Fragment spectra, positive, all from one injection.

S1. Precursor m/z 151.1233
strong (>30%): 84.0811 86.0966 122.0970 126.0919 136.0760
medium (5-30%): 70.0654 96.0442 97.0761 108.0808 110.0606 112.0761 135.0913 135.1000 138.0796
The ion is C9H15N2+. Eluted at 0.8 min.
Assigned peaks: 135.0913: C8H11N2+ (loss of CH4); 122.0970: C8H12N+ (loss of CH3N); 108.0808: C7H10N+ (loss of C2H5N); 97.0761: C5H9N2+ (loss of C4H6); 86.0966: C5H12N+ (loss of C4H3N); 84.0811: C5H10N+ (loss of C4H5N); 70.0654: C4H8N+ (loss of C5H7N)

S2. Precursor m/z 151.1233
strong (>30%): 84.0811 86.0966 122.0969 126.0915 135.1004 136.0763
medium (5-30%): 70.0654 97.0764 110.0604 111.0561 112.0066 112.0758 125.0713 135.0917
The ion is C9H15N2+. Eluted at 0.8 min.
Assigned peaks: 135.0917: C8H11N2+ (loss of CH4); 122.0969: C8H12N+ (loss of CH3N); 97.0764: C5H9N2+ (loss of C4H6); 86.0966: C5H12N+ (loss of C4H3N); 84.0811: C5H10N+ (loss of C4H5N); 70.0654: C4H8N+ (loss of C5H7N)

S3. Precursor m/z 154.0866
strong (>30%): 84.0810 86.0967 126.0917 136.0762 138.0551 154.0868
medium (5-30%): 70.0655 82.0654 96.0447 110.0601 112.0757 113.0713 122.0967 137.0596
The ion is C8H12NO2+. Eluted at 0.8 min.
Assigned peaks: 154.0868: C8H12NO2+ (precursor); 138.0551: C7H8NO2+ (loss of CH4); 137.0596: C8H9O2+ (loss of NH3); 136.0762: C8H10NO+ (loss of H2O); 126.0917: C7H12NO+ (loss of CO); 112.0757: C6H10NO+ (loss of C2H2O); 110.0601: C6H8NO+ (loss of C2H4O); 96.0447: C5H6NO+ (loss of C3H6O); 84.0810: C5H10N+ (loss of C3H2O2); 82.0654: C5H8N+ (loss of C3H4O2); 70.0655: C4H8N+ (loss of C4H4O2)

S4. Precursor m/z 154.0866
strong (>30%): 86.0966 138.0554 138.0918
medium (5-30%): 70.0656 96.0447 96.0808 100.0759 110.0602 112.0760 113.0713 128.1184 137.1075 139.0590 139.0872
The ion is C8H12NO2+. Eluted at 0.8 min.
Assigned peaks: 138.0554: C7H8NO2+ (loss of CH4); 112.0760: C6H10NO+ (loss of C2H2O); 110.0602: C6H8NO+ (loss of C2H4O); 100.0759: C5H10NO+ (loss of C3H2O); 96.0808: C6H10N+ (loss of C2H2O2); 96.0447: C5H6NO+ (loss of C3H6O); 70.0656: C4H8N+ (loss of C4H4O2)

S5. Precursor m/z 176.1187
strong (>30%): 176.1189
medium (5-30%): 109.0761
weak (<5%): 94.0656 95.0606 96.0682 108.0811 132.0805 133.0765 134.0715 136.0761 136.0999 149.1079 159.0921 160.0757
The ion is C10H14N3+. Eluted at 0.8 min.
Candidates for C10H13N3 [M+H]+, with the chance of each: Simpinicline, C(=CC1CCNC1)c1cncnc1 11%; something else 89%
Assigned peaks: 176.1189: C10H14N3+ (precursor); 159.0921: C10H11N2+ (loss of NH3); 149.1079: C9H13N2+ (loss of HCN); 136.0999: C8H12N2+•; 134.0715: C7H8N3+ (loss of C3H6); 133.0765: C8H9N2+ (loss of C2H5N); 132.0805: C9H10N+ (loss of CH4N2); 109.0761: C6H9N2+ (loss of C4H5N); 108.0811: C7H10N+ (loss of C3H4N2); 95.0606: C5H7N2+ (loss of C5H7N); 94.0656: C6H8N+ (loss of C4H6N2)

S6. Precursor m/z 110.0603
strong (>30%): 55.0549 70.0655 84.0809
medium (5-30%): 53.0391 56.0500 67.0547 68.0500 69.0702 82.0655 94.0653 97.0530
The ion is C6H8NO+. Eluted at 0.8 min.
Assigned peaks: 82.0655: C5H8N+ (loss of CO); 68.0500: C4H6N+ (loss of C2H2O); 67.0547: C5H7+ (loss of HNCO); 56.0500: C3H6N+ (loss of C3H2O); 55.0549: C4H7+ (loss of C2HNO); 53.0391: C4H5+ (loss of C2H3NO)

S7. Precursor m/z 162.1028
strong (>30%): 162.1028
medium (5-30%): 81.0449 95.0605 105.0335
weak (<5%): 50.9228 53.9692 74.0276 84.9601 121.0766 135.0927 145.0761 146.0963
The ion is C9H12N3+. Eluted at 0.8 min.
Assigned peaks: 162.1028: C9H12N3+ (precursor); 145.0761: C9H9N2+ (loss of NH3); 135.0927: C8H11N2+ (loss of HCN); 121.0766: C7H9N2+ (loss of C2H3N); 95.0605: C5H7N2+ (loss of C4H5N); 81.0449: C4H5N2+ (loss of C5H7N)

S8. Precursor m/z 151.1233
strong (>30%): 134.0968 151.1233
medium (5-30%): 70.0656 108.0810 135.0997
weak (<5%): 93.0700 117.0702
The ion is C9H15N2+. Eluted at 0.8 min.
Assigned peaks: 151.1233: C9H15N2+ (precursor); 134.0968: C9H12N+ (loss of NH3); 108.0810: C7H10N+ (loss of C2H5N); 70.0656: C4H8N+ (loss of C5H7N)

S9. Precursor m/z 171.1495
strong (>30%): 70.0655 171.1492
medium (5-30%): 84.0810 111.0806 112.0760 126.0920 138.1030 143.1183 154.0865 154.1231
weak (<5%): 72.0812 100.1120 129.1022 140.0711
C9H19N2O+; most likely C9H18N2O as [M+H]+. No structure assigned. Eluted at 0.8 min.
Assigned peaks: 171.1492: C9H19N2O+ (precursor); 154.1231: C9H16NO+ (loss of NH3); 143.1183: C7H15N2O+ (loss of C2H4); 129.1022: C6H13N2O+ (loss of C3H6); 126.0920: C7H12NO+ (loss of C2H7N); 112.0760: C6H10NO+ (loss of C3H9N); 111.0806: C7H11O+ (loss of C2H8N2); 100.1120: C6H14N+ (loss of C3H5NO); 84.0810: C5H10N+ (loss of C4H9NO); 70.0655: C4H8N+

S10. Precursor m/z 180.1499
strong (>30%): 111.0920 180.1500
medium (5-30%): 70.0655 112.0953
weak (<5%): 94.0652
The ion is C10H18N3+. Eluted at 0.8 min.
Assigned peaks: 180.1500: C10H18N3+ (precursor); 111.0920: C6H11N2+ (loss of C4H7N); 94.0652: C6H8N+ (loss of C4H10N2); 70.0655: C4H8N+

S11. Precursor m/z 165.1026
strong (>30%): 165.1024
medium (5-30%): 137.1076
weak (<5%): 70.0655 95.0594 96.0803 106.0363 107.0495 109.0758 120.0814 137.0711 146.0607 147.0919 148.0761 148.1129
The ion is C9H13N2O+. Possibly formed in the source. Eluted at 0.8 min.
Assigned peaks: 165.1024: C9H13N2O+ (precursor); 148.0761: C9H10NO+ (loss of NH3); 147.0919: C9H11N2+ (loss of H2O); 137.1076: C8H13N2+ (loss of CO); 137.0711: C7H9N2O+ (loss of C2H4); 120.0814: C8H10N+ (loss of CH3NO); 109.0758: C6H9N2+ (loss of C3H4O); 107.0495: C7H7O+ (loss of C2H6N2); 96.0803: C6H10N+ (loss of C3H3NO); 70.0655: C4H8N+ (loss of C5H5NO)

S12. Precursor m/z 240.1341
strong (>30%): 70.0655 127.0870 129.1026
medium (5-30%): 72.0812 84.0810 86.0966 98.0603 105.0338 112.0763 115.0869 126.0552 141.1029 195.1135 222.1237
C11H18N3O3+; most likely C11H17N3O3 as [M+H]+. No structure assigned. Eluted at 0.9 min.
Candidates for C11H17N3O3 [M+H]+, with the chance of each: O=C1CCC(C(=O)NCC(=O)N2CCCC2)N1 20%; something else 80%
Assigned peaks: 222.1237: C11H16N3O2+ (loss of H2O); 195.1135: C10H15N2O2+ (loss of CH3NO); 141.1029: C7H13N2O+ (loss of C4H5NO2); 129.1026: C6H13N2O+; 127.0870: C6H11N2O+; 126.0552: C6H8NO2+; 115.0869: C5H11N2O+; 112.0763: C6H10NO+; 105.0338: C7H5O+; 98.0603: C5H8NO+; 86.0966: C5H12N+; 84.0810: C5H10N+; 72.0812: C4H10N+; 70.0655: C4H8N+

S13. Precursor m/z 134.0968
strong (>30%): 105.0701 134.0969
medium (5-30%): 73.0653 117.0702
The ion is C9H12N+. Eluted at 0.9 min.
Assigned peaks: 134.0969: C9H12N+ (precursor); 117.0702: C9H9+ (loss of NH3); 105.0701: C8H9+ (loss of CH3N)

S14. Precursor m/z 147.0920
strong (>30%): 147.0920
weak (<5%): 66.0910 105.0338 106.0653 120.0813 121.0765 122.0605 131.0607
The ion is C9H11N2+. Eluted at 0.9 min.
Assigned peaks: 147.0920: C9H11N2+ (precursor); 131.0607: C8H7N2+ (loss of CH4); 121.0765: C7H9N2+ (loss of C2H2); 120.0813: C8H10N+ (loss of HCN); 106.0653: C7H8N+ (loss of C2H3N)

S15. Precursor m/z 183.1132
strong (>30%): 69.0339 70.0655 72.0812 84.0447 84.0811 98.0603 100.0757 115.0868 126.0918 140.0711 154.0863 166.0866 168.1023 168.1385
Tentative composition C9H15N2O2+. Eluted at 0.9 min.
Assigned peaks: 166.0866: C9H12NO2+ (loss of NH3); 154.0863: C8H12NO2+ (loss of CH3N); 140.0711: C7H10NO2+ (loss of C2H5N); 126.0918: C7H12NO+ (loss of C2H3NO); 115.0868: C5H11N2O+ (loss of C4H4O); 100.0757: C5H10NO+ (loss of C4H5NO); 98.0603: C5H8NO+ (loss of C4H7NO); 84.0811: C5H10N+ (loss of C4H5NO2); 84.0447: C4H6NO+ (loss of C5H9NO); 72.0812: C4H10N+; 70.0655: C4H8N+; 69.0339: C4H5O+

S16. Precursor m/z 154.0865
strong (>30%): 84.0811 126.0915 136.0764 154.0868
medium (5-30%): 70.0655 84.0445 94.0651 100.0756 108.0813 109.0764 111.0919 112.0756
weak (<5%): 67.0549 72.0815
The ion is C8H12NO2+. Eluted at 0.9 min.
Assigned peaks: 154.0868: C8H12NO2+ (precursor); 136.0764: C8H10NO+ (loss of H2O); 126.0915: C7H12NO+ (loss of CO); 112.0756: C6H10NO+ (loss of C2H2O); 108.0813: C7H10N+ (loss of CH2O2); 100.0756: C5H10NO+ (loss of C3H2O); 94.0651: C6H8N+ (loss of C2H4O2); 84.0811: C5H10N+ (loss of C3H2O2); 84.0445: C4H6NO+ (loss of C4H6O); 72.0815: C4H10N+ (loss of C4H2O2); 70.0655: C4H8N+ (loss of C4H4O2); 67.0549: C5H7+ (loss of C3H5NO2)

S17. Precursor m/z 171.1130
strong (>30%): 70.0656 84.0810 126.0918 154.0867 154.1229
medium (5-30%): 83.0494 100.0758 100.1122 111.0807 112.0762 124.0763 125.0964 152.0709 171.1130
The ion is C8H15N2O2+. Eluted at 0.9 min.
Assigned peaks: 171.1130: C8H15N2O2+ (precursor); 154.0867: C8H12NO2+ (loss of NH3); 126.0918: C7H12NO+ (loss of CH3NO); 124.0763: C7H10NO+ (loss of CH5NO); 112.0762: C6H10NO+ (loss of C2H5NO); 111.0807: C7H11O+ (loss of CH4N2O); 100.1122: C6H14N+ (loss of C2HNO2); 100.0758: C5H10NO+ (loss of C3H5NO); 84.0810: C5H10N+ (loss of C3H5NO2); 83.0494: C5H7O+ (loss of C3H8N2O); 70.0656: C4H8N+

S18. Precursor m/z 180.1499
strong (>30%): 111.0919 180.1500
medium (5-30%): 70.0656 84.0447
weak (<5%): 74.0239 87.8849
The ion is C10H18N3+. Eluted at 0.9 min.
Assigned peaks: 180.1500: C10H18N3+ (precursor); 111.0919: C6H11N2+ (loss of C4H7N); 70.0656: C4H8N+

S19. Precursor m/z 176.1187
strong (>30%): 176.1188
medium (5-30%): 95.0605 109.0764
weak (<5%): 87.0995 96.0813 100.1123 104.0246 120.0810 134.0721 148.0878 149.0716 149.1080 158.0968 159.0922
The ion is C10H14N3+. Eluted at 0.9 min.
Assigned peaks: 176.1188: C10H14N3+ (precursor); 159.0922: C10H11N2+ (loss of NH3); 149.1080: C9H13N2+ (loss of HCN); 148.0878: C8H10N3+ (loss of C2H4); 134.0721: C7H8N3+ (loss of C3H6); 120.0810: C8H10N+ (loss of C2H4N2); 109.0764: C6H9N2+ (loss of C4H5N); 96.0813: C6H10N+ (loss of C4H4N2); 95.0605: C5H7N2+ (loss of C5H7N)

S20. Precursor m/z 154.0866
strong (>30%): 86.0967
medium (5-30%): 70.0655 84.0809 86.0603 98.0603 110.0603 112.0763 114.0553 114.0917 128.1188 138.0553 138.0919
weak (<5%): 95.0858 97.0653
The ion is C8H12NO2+. Eluted at 0.9 min.
Assigned peaks: 138.0553: C7H8NO2+ (loss of CH4); 114.0553: C5H8NO2+ (loss of C3H4); 112.0763: C6H10NO+ (loss of C2H2O); 110.0603: C6H8NO+ (loss of C2H4O); 98.0603: C5H8NO+ (loss of C3H4O); 97.0653: C6H9O+ (loss of C2H3NO); 95.0858: C7H11+ (loss of CHNO2); 86.0603: C4H8NO+ (loss of C4H4O); 84.0809: C5H10N+ (loss of C3H2O2); 70.0655: C4H8N+ (loss of C4H4O2)

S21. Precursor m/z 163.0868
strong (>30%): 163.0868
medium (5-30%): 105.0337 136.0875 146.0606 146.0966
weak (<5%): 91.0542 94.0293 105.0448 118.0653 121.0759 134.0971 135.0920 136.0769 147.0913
The ion is C9H11N2O+. Eluted at 0.9 min.
Candidates for C9H10N2O [M+H]+, with the chance of each: Phenidone, O=C1CCN(c2ccccc2)N1 11%; something else 89%
Assigned peaks: 163.0868: C9H11N2O+ (precursor); 146.0606: C9H8NO+ (loss of NH3); 136.0769: C8H10NO+ (loss of HCN); 135.0920: C8H11N2+ (loss of CO); 121.0759: C7H9N2+ (loss of C2H2O); 118.0653: C8H8N+ (loss of CH3NO); 105.0448: C6H5N2+ (loss of C3H6O); 105.0337: C7H5O+ (loss of C2H6N2); 94.0293: C5H4NO+ (loss of C4H7N); 91.0542: C7H7+ (loss of C2H4N2O)

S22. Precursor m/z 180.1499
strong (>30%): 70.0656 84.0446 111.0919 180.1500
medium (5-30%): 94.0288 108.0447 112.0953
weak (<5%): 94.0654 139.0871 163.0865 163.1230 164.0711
The ion is C10H18N3+. Eluted at 0.9 min.
Assigned peaks: 180.1500: C10H18N3+ (precursor); 111.0919: C6H11N2+ (loss of C4H7N); 94.0654: C6H8N+ (loss of C4H10N2); 70.0656: C4H8N+

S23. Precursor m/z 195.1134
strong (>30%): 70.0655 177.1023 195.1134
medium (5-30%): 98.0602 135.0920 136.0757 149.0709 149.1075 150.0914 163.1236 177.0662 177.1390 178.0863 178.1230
The ion is C10H15N2O2+. Eluted at 0.9 min.
Candidates for C10H14N2O2 [M+H]+, with the chance of each: O=C1C2CCCN2C(=O)C2CCCN12 18%; Laccarin, CC(O)=C1C(O)=NC2C1=NCCC2C 7%; something else 75%
Assigned peaks: 195.1134: C10H15N2O2+ (precursor); 178.0863: C10H12NO2+ (loss of NH3); 177.1023: C10H13N2O+ (loss of H2O); 150.0914: C9H12NO+ (loss of CH3NO); 149.1075: C9H13N2+ (loss of CH2O2); 149.0709: C8H9N2O+ (loss of C2H6O); 136.0757: C8H10NO+ (loss of C2H5NO); 135.0920: C8H11N2+ (loss of C2H4O2); 98.0602: C5H8NO+ (loss of C5H7NO); 70.0655: C4H8N+

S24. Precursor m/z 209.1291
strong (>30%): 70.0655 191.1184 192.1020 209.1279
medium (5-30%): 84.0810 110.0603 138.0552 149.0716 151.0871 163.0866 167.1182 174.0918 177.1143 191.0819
The ion is C11H17N2O2+. Eluted at 0.9 min.
Assigned peaks: 209.1279: C11H17N2O2+ (precursor); 192.1020: C11H14NO2+ (loss of NH3); 191.1184: C11H15N2O+ (loss of H2O); 174.0918: C11H12NO+ (loss of H2O + NH3); 167.1182: C9H15N2O+ (loss of C2H2O); 163.0866: C9H11N2O+ (loss of C2H6O); 151.0871: C8H11N2O+ (loss of C3H6O); 149.0716: C8H9N2O+ (loss of C3H8O); 138.0552: C7H8NO2+ (loss of C4H9N); 110.0603: C6H8NO+ (loss of C5H9NO); 84.0810: C5H10N+; 70.0655: C4H8N+

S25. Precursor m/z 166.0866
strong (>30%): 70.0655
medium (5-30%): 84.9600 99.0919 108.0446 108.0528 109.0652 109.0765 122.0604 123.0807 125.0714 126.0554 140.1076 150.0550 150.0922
The ion is C9H12NO2+. Eluted at 1.0 min.
Assigned peaks: 150.0550: C8H8NO2+ (loss of CH4); 126.0554: C6H8NO2+ (loss of C3H4); 123.0807: C8H11O+ (loss of HNCO); 122.0604: C7H8NO+ (loss of C2H4O); 109.0652: C7H9O+ (loss of C2H3NO); 108.0446: C6H6NO+ (loss of C3H6O); 70.0655: C4H8N+ (loss of C5H4O2)

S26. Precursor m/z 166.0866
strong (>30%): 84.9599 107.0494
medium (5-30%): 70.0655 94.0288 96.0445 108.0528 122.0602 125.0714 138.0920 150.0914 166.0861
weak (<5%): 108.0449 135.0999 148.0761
The ion is C9H12NO2+. Eluted at 1.0 min.
Assigned peaks: 166.0861: C9H12NO2+ (precursor); 148.0761: C9H10NO+ (loss of H2O); 138.0920: C8H12NO+ (loss of CO); 122.0602: C7H8NO+ (loss of C2H4O); 108.0449: C6H6NO+ (loss of C3H6O); 107.0494: C7H7O+ (loss of C2H5NO); 96.0445: C5H6NO+ (loss of C4H6O); 94.0288: C5H4NO+ (loss of C4H8O); 70.0655: C4H8N+ (loss of C5H4O2)

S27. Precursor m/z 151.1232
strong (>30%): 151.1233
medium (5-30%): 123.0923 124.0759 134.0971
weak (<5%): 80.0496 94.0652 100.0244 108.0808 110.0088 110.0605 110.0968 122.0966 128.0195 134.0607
The ion is C9H15N2+. Eluted at 1.0 min.
Assigned peaks: 151.1233: C9H15N2+ (precursor); 134.0971: C9H12N+ (loss of NH3); 123.0923: C7H11N2+ (loss of C2H4); 122.0966: C8H12N+ (loss of CH3N); 110.0968: C7H12N+ (loss of C2H3N); 108.0808: C7H10N+ (loss of C2H5N); 94.0652: C6H8N+ (loss of C3H7N); 80.0496: C5H6N+ (loss of C4H9N)

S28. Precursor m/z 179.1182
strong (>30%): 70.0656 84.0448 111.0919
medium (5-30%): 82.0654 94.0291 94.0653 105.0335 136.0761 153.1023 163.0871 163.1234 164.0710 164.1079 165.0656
The ion is C10H15N2O+. Eluted at 1.0 min.
Assigned peaks: 163.0871: C9H11N2O+ (loss of CH4); 153.1023: C8H13N2O+ (loss of C2H2); 136.0761: C8H10NO+ (loss of C2H5N); 111.0919: C6H11N2+ (loss of C4H4O); 105.0335: C7H5O+ (loss of C3H10N2); 94.0653: C6H8N+ (loss of C4H7NO); 94.0291: C5H4NO+ (loss of C5H11N); 84.0448: C4H6NO+ (loss of C6H9N); 82.0654: C5H8N+ (loss of C5H7NO); 70.0656: C4H8N+

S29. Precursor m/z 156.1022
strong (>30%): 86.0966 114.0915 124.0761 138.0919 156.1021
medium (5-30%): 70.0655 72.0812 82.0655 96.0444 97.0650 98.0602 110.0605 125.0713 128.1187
The ion is C8H14NO2+. Eluted at 1.0 min.
Assigned peaks: 156.1021: C8H14NO2+ (precursor); 138.0919: C8H12NO+ (loss of H2O); 124.0761: C7H10NO+ (loss of CH4O); 114.0915: C6H12NO+ (loss of C2H2O); 110.0605: C6H8NO+ (loss of C2H6O); 98.0602: C5H8NO+ (loss of C3H6O); 97.0650: C6H9O+ (loss of C2H5NO); 96.0444: C5H6NO+ (loss of C3H8O); 86.0966: C5H12N+ (loss of C3H2O2); 82.0655: C5H8N+ (loss of C3H6O2); 72.0812: C4H10N+ (loss of C4H4O2); 70.0655: C4H8N+ (loss of C4H6O2)

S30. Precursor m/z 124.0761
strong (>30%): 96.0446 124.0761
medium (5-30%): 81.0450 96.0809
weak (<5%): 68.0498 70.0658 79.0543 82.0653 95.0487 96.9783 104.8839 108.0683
The ion is C7H10NO+. Eluted at 1.0 min.
Assigned peaks: 124.0761: C7H10NO+ (precursor); 96.0809: C6H10N+ (loss of CO); 96.0446: C5H6NO+ (loss of C2H4); 95.0487: C6H7O+ (loss of CH3N); 82.0653: C5H8N+ (loss of C2H2O); 79.0543: C6H7+ (loss of CH3NO); 70.0658: C4H8N+ (loss of C3H2O); 68.0498: C4H6N+ (loss of C3H4O)

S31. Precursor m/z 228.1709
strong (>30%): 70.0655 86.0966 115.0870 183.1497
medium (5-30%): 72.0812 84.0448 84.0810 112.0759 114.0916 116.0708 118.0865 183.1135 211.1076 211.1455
The ion is C11H22N3O2+. Eluted at 1.0 min.
Assigned peaks: 211.1455: C11H19N2O2+ (loss of NH3); 183.1497: C10H19N2O+ (loss of CH3NO); 183.1135: C9H15N2O2+ (loss of C2H7N); 118.0865: C5H12NO2+; 116.0708: C5H10NO2+; 115.0870: C5H11N2O+; 114.0916: C6H12NO+; 112.0759: C6H10NO+; 86.0966: C5H12N+; 84.0810: C5H10N+; 84.0448: C4H6NO+; 72.0812: C4H10N+; 70.0655: C4H8N+

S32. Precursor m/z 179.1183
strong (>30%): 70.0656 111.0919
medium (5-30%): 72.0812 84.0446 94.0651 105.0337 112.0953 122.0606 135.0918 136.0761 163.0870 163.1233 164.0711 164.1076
The ion is C10H15N2O+. Eluted at 1.0 min.
Assigned peaks: 163.0870: C9H11N2O+ (loss of CH4); 136.0761: C8H10NO+ (loss of C2H5N); 135.0918: C8H11N2+ (loss of C2H4O); 122.0606: C7H8NO+ (loss of C3H7N); 111.0919: C6H11N2+ (loss of C4H4O); 105.0337: C7H5O+ (loss of C3H10N2); 94.0651: C6H8N+ (loss of C4H7NO); 84.0446: C4H6NO+ (loss of C6H9N); 72.0812: C4H10N+; 70.0656: C4H8N+

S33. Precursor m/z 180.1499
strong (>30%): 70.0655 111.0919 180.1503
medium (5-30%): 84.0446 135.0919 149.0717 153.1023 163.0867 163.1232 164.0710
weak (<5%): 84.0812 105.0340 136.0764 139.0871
The ion is C10H18N3+. Eluted at 1.0 min.
Assigned peaks: 180.1503: C10H18N3+ (precursor); 163.1232: C10H15N2+ (loss of NH3); 135.0919: C8H11N2+ (loss of C2H7N); 111.0919: C6H11N2+ (loss of C4H7N); 84.0812: C5H10N+ (loss of C5H8N2); 70.0655: C4H8N+

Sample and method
Organism: Homo sapiens
Acquired on: Q Exactive
Study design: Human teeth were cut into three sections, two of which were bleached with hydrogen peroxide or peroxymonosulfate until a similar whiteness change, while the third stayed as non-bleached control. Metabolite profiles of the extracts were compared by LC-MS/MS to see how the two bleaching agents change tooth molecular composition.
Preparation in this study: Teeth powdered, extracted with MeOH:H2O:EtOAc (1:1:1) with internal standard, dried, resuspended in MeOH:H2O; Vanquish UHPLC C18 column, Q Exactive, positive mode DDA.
Treatment: hydrogen peroxide bleaching
Material: tooth crown (enamel and dentin)
Method: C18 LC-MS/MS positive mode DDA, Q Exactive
Data set: phase 3 300 human teeth samples
Repository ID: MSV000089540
